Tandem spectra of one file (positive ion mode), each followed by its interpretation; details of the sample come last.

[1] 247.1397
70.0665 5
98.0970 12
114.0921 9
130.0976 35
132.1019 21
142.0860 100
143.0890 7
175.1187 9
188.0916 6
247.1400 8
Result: Fragments: 142.0860 C7H12NO2+, 130.0976 C5H12N3O+, 114.0921 C6H12NO+, 98.0970 C6H12N+. [M+H]+ of C9H18N4O4. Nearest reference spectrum Octopine, CC(NC(CCCN=C(N)N)C(=O)O)C(=O)O; the fit is partial, so an isomer is as likely. RT = 16 s

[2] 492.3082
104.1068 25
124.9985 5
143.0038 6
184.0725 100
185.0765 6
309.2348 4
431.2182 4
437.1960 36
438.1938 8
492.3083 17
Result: [M+H]+ of LPC 16:2, C24H46NO7P (rule-based lipid annotation). RT = 377 s

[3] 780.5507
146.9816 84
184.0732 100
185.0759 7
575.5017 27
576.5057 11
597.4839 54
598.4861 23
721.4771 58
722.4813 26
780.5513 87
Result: Fragment formulas: 721.4771 C39H71NaO8P+, 575.5017 C35H68NaO4+, 146.9816 C2H5NaO4P+. The ion is C42H80NNaO8P+. Class: Glycerophospholipids. RT = 647 s

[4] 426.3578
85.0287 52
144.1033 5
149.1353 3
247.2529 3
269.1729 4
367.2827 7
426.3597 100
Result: Fragments are those of a acylcarnitine. Mass fits CAR 18:1, C25H47NO4, as [M+H]+. RT = 453 s

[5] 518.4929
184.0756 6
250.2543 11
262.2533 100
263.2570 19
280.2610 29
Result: Ion C34H64NO2+, likely [M+H-H2O]+ of C34H65NO3; structure open. Class: Sphingolipids. RT = 663 s

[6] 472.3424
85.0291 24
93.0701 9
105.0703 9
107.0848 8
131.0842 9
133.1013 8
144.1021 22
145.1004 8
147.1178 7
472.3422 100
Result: The ion is C29H46NO4+. RT = 429 s

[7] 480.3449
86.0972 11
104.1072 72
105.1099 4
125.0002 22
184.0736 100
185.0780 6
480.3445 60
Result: The ion is C24H51NO6P+. Class: Glycerophospholipids. RT = 405 s

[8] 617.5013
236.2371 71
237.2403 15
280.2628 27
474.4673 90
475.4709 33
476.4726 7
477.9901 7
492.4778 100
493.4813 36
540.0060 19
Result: Assigned ions: 492.4778 C32H62NO2+, 474.4673 C32H60NO+. Ion C34H70N2O5P+, likely [M+H]+ of C34H69N2O5P; structure open. RT = 570 s.
Structure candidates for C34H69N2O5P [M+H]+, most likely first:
  CCCCCCCCCCCC=CC(O)C(COP(=O)(O)CCN)NC(=O)CCCCCCCCCCCCCCC (in silico) (22%)
  other (78%)

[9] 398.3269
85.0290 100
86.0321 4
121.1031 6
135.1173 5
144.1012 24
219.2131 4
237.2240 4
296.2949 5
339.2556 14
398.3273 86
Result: Main product ions: 296.2949 C19H38NO+, 144.1012 C7H14NO2+, 85.0290 C4H5O2+. acylcarnitine; CAR 16:1; C23H43NO4; [M+H]+. RT = 417 s

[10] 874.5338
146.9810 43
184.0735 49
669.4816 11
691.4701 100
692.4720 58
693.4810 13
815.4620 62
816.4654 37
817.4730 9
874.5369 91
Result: Fragment formulas: 815.4620 C47H69NaO8P+, 146.9810 C2H5NaO4P+. [M+Na]+ of PC 42:11, C50H78NO8P. RT = 597 s

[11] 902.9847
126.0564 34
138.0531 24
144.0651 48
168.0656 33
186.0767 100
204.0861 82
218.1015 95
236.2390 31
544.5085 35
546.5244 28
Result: No confident match or formula. RT = 561 s

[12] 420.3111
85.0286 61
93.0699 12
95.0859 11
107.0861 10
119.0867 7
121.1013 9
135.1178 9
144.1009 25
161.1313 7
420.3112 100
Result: acylcarnitine; CAR 18:4; C25H41NO4; [M+H]+. Double-bond position and branching are not determined. RT = 394 s

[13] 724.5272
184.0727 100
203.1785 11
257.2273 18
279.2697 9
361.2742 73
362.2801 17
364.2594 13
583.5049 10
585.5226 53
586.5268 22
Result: The ion is C41H75NO7P+. Class: Glycerophospholipids. RT = 593 s

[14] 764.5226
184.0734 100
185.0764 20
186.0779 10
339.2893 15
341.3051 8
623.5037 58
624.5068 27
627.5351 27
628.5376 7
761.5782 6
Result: The ion is C43H75NO8P+. Class: Glycerophospholipids. RT = 635 s

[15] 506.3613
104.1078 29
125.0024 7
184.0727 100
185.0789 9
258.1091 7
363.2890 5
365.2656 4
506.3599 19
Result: Assigned ions: 363.2890 C23H39O3+, 104.1078 C5H14NO+. [M+H]+ of LPC O-18:2, C26H52NO6P. RT = 418 s

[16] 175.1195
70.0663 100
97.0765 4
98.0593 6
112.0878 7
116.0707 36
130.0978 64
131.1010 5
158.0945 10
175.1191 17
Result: Main product ions: 130.0978 C5H12N3O+, 116.0707 C5H10NO2+, 112.0878 C5H10N3+. Level 2: Arginine | C6H14N4O2 | [M+H]+ | NC(CCCNC(=N)N)C(=O)O. RT = 13 s

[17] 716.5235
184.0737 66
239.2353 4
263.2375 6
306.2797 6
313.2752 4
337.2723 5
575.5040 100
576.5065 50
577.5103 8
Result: The ion is C39H75NO8P+. Class: Glycerophospholipids. RT = 558 s

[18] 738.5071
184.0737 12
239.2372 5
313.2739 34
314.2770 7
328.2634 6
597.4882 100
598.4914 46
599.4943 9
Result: Peaks explained: 328.2634 C22H34NO+, 313.2739 C19H37O3+. The ion is C41H73NO8P+. Class: Glycerophospholipids. RT = 630 s

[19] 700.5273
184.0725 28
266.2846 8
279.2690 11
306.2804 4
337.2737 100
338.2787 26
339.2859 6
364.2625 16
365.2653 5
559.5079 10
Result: Fragment formulas: 364.2625 C18H39NO4P+, 337.2737 C21H37O3+. The ion is C39H75NO7P+. Class: Glycerophospholipids. RT = 595 s

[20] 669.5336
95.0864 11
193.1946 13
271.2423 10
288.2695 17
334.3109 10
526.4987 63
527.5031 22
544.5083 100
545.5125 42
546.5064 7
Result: No annotation. RT = 613 s

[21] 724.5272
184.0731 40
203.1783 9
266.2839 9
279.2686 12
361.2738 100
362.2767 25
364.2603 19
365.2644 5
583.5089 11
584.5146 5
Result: Fragment formulas: 583.5089 C39H67O3+, 364.2603 C18H39NO4P+, 361.2738 C23H37O3+, 279.2686 C19H35O+. The ion is C41H75NO7P+. RT = 557 s

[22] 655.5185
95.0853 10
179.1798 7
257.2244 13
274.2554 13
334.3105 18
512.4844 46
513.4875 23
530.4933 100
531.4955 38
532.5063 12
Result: No confident match or formula. RT = 622 s

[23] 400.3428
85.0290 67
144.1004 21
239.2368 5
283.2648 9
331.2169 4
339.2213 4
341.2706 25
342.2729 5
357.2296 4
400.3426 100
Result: Fragment formulas: 239.2368 C16H31O+, 85.0290 C4H5O2+. The ion is C23H46NO4+. Class: Fatty Acyls. RT = 444 s

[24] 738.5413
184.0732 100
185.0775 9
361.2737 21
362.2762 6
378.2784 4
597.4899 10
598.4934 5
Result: Lipid: PC O-34:5 (C42H76NO7P, [M+H]+). RT = 618 s

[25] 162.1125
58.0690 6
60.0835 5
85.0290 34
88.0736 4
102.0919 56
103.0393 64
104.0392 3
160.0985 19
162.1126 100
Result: The ion is C7H16NO3+. RT = 15 s

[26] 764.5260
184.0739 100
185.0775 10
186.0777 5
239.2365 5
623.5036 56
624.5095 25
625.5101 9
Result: The ion is C43H75NO8P+. Class: Glycerophospholipids. RT = 688 s

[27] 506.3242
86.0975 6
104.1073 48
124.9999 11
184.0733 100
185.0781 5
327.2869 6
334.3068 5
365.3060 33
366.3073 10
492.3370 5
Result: The ion is C25H49NO7P+. Class: Glycerophospholipids. RT = 441 s

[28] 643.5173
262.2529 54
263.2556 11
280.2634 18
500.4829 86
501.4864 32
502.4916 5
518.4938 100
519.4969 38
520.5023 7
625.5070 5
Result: Ion C36H72N2O5P+, likely [M+H]+ of C36H71N2O5P; structure open. Class: Sphingolipids. RT = 601 s.
Structure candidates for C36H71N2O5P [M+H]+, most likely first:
  CCCCCCCCCC=CCCC=CC(O)C(COP(=O)(O)CCN)NC(=O)CCCCCCCCCCCCCCC (44%)
  other (56%)

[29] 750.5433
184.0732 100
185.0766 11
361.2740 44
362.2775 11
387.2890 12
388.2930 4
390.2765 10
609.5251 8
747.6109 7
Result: The ion is C43H77NO7P+. RT = 570 s

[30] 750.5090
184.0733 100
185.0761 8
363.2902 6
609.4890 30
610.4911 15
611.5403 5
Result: The ion is C42H73NO8P+. Class: Glycerophospholipids. RT = 625 s

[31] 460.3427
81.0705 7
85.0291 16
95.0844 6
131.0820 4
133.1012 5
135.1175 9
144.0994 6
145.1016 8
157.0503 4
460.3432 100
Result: The ion is C28H46NO4+. RT = 424 s

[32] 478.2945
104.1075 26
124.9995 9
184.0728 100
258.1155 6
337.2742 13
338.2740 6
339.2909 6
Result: The ion is C23H45NO7P+. Class: Glycerophospholipids. RT = 402 s

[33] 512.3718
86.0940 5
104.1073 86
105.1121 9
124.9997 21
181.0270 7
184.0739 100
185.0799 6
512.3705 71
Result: Main product ions: 181.0270 C5H10O5P+, 124.9997 C2H6O4P+, 104.1073 C5H14NO+. Ion C25H55NO7P+, likely [M+H]+ of C25H54NO7P; structure open. Class: Glycerophospholipids. RT = 418 s.
Structure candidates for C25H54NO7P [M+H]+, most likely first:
  1-O-(2-methoxyhexadecyl)-glycerol-3-phosphocholine, CCCCCCCCCCCCCCC(COCC(O)COP(=O)([O-])OCC[N+](C)(C)C)OC (47%)
  other (53%)

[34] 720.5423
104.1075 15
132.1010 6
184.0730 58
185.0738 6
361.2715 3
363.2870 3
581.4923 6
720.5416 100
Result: No confident match or formula. RT = 633 s

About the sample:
Source given for the study: food metagenome
MS platform: maXis
Preparation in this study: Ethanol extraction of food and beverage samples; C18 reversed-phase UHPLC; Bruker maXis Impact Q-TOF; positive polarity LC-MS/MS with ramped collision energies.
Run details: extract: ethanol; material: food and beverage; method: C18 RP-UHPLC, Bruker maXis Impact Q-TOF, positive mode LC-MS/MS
Title: Global Foodomics dataset 3500
